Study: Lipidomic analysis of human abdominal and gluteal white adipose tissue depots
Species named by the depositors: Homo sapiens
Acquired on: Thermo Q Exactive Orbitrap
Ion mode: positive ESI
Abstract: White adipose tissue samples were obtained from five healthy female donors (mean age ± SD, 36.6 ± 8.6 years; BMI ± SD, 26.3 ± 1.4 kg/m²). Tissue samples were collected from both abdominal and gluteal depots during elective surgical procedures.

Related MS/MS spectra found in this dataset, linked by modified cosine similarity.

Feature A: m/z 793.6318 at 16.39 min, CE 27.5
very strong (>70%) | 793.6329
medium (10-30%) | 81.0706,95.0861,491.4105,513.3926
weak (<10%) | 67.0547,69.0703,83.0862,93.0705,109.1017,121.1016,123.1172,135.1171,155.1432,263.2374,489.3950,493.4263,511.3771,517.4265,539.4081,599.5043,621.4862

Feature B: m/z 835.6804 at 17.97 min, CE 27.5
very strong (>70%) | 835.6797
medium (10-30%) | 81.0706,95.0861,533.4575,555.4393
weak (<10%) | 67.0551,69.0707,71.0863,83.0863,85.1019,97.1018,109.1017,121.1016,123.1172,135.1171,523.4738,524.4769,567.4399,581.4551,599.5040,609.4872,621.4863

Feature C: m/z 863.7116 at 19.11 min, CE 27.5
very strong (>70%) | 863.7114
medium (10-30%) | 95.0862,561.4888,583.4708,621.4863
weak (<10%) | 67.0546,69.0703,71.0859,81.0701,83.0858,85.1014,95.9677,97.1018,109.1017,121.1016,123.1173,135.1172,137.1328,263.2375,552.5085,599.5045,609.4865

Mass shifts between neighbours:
C - B: 28.0312 (+C2H4)
C - A: 70.0798 (+C5H10)

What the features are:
B: C52H92NaO6+; most likely C52H92O6 as [M+Na]+. No structure assigned.
C: C54H96NaO6+; most likely C54H96O6 as [M+Na]+. No structure assigned.
A: Ion formula probably C49H86NaO6+.
